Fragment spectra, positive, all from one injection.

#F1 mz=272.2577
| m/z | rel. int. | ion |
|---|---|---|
| 57.0704 | 22 | C4H9+ |
| 62.0605 | 17 | C2H8NO+ |
| 67.0546 | 4 | C5H7+ |
| 69.0702 | 13 | C5H9+ |
| 71.0857 | 12 | C5H11+ |
| 72.0446 | 15 | C3H6NO+ |
| 81.0700 | 15 | C6H9+ (loss of C10H25NO2) |
| 83.0856 | 5 | C6H11+ (loss of C10H23NO2) |
| 85.1012 | 6 | C6H13+ (loss of C10H21NO2) |
| 93.0700 | 6 | C7H9+ (loss of C9H25NO2) |
| 95.0855 | 17 | C7H11+ (loss of C9H23NO2) |
| 97.1015 | 6 | C7H13+ (loss of C9H21NO2) |
| 105.0335 | 7 |  |
| 107.0856 | 5 | C8H11+ (loss of C8H23NO2) |
| 109.1013 | 15 | C8H13+ (loss of C8H21NO2) |
| 119.0857 | 5 | C9H11+ (loss of C7H23NO2) |
| 135.1168 | 6 | C10H15+ (loss of C6H19NO2) |
| 145.1010 | 5 |  |
| 219.1384 | 5 |  |
| 226.2530 | 4 | C15H32N+ (loss of CH2O2) |
| 244.2636 | 100 | C15H34NO+ (loss of CO) |
| 254.2481 | 49 | C16H32NO+ (loss of H2O) |
| 272.2581 | 79 | C16H34NO2+ precursor |
Result: Ion formula C16H34NO2+; adduct and structure open. RT = 5.4 min

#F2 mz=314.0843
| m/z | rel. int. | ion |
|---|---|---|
| 57.0705 | 30 | C4H9+ |
| 64.0557 | 5 |  |
| 71.0860 | 22 | C5H11+ |
| 81.0704 | 8 | C6H9+ |
| 83.0855 | 6 | C6H11+ |
| 85.1018 | 7 | C6H13+ |
| 86.0962 | 5 | C5H12N+ |
| 91.0542 | 9 | C7H7+ |
| 93.0704 | 5 | C7H9+ |
| 95.0857 | 7 | C7H11+ |
| 97.1014 | 9 | C7H13+ |
| 109.1015 | 7 | C8H13+ |
| 125.0963 | 9 | C8H13O+ (loss of C3H4NNaO7) |
| 176.2093 | 6 |  |
| 223.0305 | 8 |  |
| 227.0817 | 6 |  |
| 246.3016 | 7 |  |
| 314.0842 | 100 | C11H17NNaO8+ precursor |
Result: Ion formula C11H17NNaO8+; adduct and structure open. This ion alone may not settle the call. RT = 8.6 min

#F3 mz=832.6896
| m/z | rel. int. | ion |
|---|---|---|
| 57.0341 | 7 | C3H5O+ |
| 57.0704 | 7 | C4H9+ |
| 59.0496 | 23 | C3H7O+ |
| 60.0449 | 91 | C2H6NO+ |
| 81.0701 | 10 | C6H9+ |
| 83.0856 | 9 | C6H11+ |
| 86.0604 | 11 | C4H8NO+ |
| 87.0441 | 6 | C4H7O2+ |
| 91.0573 | 8 |  |
| 95.0856 | 8 | C7H11+ |
| 97.1013 | 9 | C7H13+ |
| 252.2681 | 11 | C17H34N+ |
| 264.2682 | 57 | C18H34N+ |
| 265.2507 | 18 |  |
| 270.2786 | 8 | C17H36NO+ |
| 282.2788 | 100 | C18H36NO+ |
| 299.0612 | 5 |  |
| 300.2896 | 30 | C18H38NO2+ |
| 355.0698 | 10 |  |
| 370.3686 | 6 | C23H48NO2+ |
| 634.6133 | 12 | C41H80NO3+ (loss of C6H14O7) |
| 652.6241 | 62 | C41H82NO4+ (loss of C6H12O6) |
| 653.6263 | 7 |  |
| 670.6362 | 14 | C41H84NO5+ (loss of C6H10O5) |
Result: [M+H]+ of HexCer 41:0;O4, C47H93NO10. RT = 7.5 min

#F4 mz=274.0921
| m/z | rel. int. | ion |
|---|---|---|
| 60.0449 | 14 | C2H6NO+ |
| 67.0547 | 7 | C5H7+ |
| 81.0703 | 13 | C6H9+ (loss of C5H7NO7) |
| 95.0490 | 7 | C6H7O+ (loss of C5H9NO6) |
| 95.0854 | 8 | C7H11+ (loss of C4H5NO7) |
| 103.0392 | 9 | C4H7O3+ (loss of C7H9NO4) |
| 107.0856 | 7 | C8H11+ (loss of C3H5NO7) |
| 112.0395 | 7 | C5H6NO2+ (loss of C6H10O5) |
| 116.0703 | 6 | C5H10NO2+ (loss of C6H6O5) |
| 121.0285 | 100 | C7H5O2+ (loss of C4H11NO5) |
| 123.0439 | 7 | C7H7O2+ (loss of C4H9NO5) |
| 125.0235 | 6 | C6H5O3+ (loss of C5H11NO4) |
| 135.1169 | 13 |  |
| 136.0389 | 6 | C7H6NO2+ (loss of C4H10O5) |
| 147.1168 | 8 |  |
| 150.0553 | 14 | C8H8NO2+ (loss of C3H8O5) |
| 151.0393 | 24 | C8H7O3+ (loss of C3H9NO4) |
| 154.0499 | 5 | C7H8NO3+ (loss of C4H8O4) |
| 161.1328 | 5 |  |
| 166.0499 | 14 | C8H8NO3+ (loss of C3H8O4) |
| 167.0339 | 54 | C8H7O4+ (loss of C3H9NO3) |
| 179.0342 | 22 | C9H7O4+ (loss of C2H9NO3) |
| 196.0603 | 15 | C9H10NO4+ (loss of C2H6O3) |
| 197.0441 | 35 | C9H9O5+ (loss of C2H7NO2) |
| 214.0713 | 15 | C9H12NO5+ (loss of C2H4O2) |
| 255.2108 | 31 |  |
| 256.2147 | 7 |  |
| 274.0909 | 33 | C11H16NO7+ precursor |
Result: Ion formula C11H16NO7+; adduct and structure open. RT = 8.6 min

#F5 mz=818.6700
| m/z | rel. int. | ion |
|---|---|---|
| 57.0340 | 7 | C3H5O+ |
| 57.0705 | 7 | C4H9+ |
| 59.0497 | 33 | C3H7O+ |
| 60.0449 | 73 | C2H6NO+ |
| 73.0287 | 8 | C3H5O2+ |
| 83.0857 | 7 | C6H11+ |
| 86.0602 | 7 | C4H8NO+ |
| 87.0442 | 11 | C4H7O2+ |
| 95.0856 | 7 | C7H11+ |
| 115.0756 | 6 | C6H11O2+ |
| 117.0909 | 12 | C6H13O2+ |
| 252.2688 | 8 | C17H34N+ |
| 264.2684 | 47 | C18H34N+ |
| 265.2520 | 10 | C18H33O+ |
| 270.2785 | 6 | C17H36NO+ |
| 282.2786 | 100 | C18H36NO+ |
| 283.2814 | 8 |  |
| 300.2891 | 31 | C18H38NO2+ |
| 356.3517 | 7 | C22H46NO2+ |
| 620.5968 | 18 | C40H78NO3+ (loss of C6H14O7) |
| 638.6085 | 86 | C40H80NO4+ (loss of C6H12O6) |
| 639.6116 | 15 |  |
| 656.6190 | 16 | C40H82NO5+ (loss of C6H10O5) |
Result: C46H92NO10+; most likely C46H91NO10 as [M+H]+. No structure assigned. RT = 6.9 min

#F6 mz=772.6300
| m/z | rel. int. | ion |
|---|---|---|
| 59.0497 | 12 | C3H7O+ |
| 81.0701 | 4 | C6H9+ |
| 110.0716 | 5 |  |
| 252.2687 | 16 | C17H34N+ |
| 264.2685 | 100 | C18H34N+ |
| 265.2725 | 6 |  |
| 282.2792 | 5 | C18H36NO+ |
| 574.5576 | 11 | C38H72NO2+ (loss of C6H14O7) |
| 592.5667 | 5 | C38H74NO3+ (loss of C6H12O6) |
Result: C44H86NO9+; most likely C44H85NO9 as [M+H]+. No structure assigned. RT = 5.9 min

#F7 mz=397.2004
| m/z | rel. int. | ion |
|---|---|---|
| 69.0340 | 5 | C4H5O+ |
| 83.0492 | 4 | C5H7O+ |
| 101.0235 | 4 | C4H5O3+ |
| 107.0857 | 8 | C8H11+ |
| 111.0440 | 6 | C6H7O2+ |
| 119.0856 | 100 | C9H11+ |
| 133.0647 | 12 | C9H9O+ |
| 135.0805 | 16 | C9H11O+ |
| 207.1018 | 6 | C12H15O3+ (loss of C12H14O2) |
| 263.1268 | 6 | C15H19O4+ (loss of C9H10O) |
| 379.3151 | 4 |  |
| 397.1981 | 4 | C24H29O5+ precursor |
Result: Ion formula C24H29O5+; adduct and structure open. RT = 5.4 min.
Possible structures for C24H30O6 [M+H-H2O]+ (probability): Dimethyldibenzylidene sorbitol, Cc1ccc(C2OC3COC(c4ccc(C)c(C)c4)OC3C(C(O)CO)O2)cc1C: 0.21; Cc1ccc(C)c(C2OC3COC(c4cc(C)ccc4C)OC3C(C(O)CO)O2)c1: 0.07; other: 0.72

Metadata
Sample origin: Homo sapiens
Instrument: Q Exactive
Clinical group: healthy
Extract: methanol
Material: urine
Method: C18 positive ESI, Q Exactive
Data set: Amerindians UrbanizationGradient
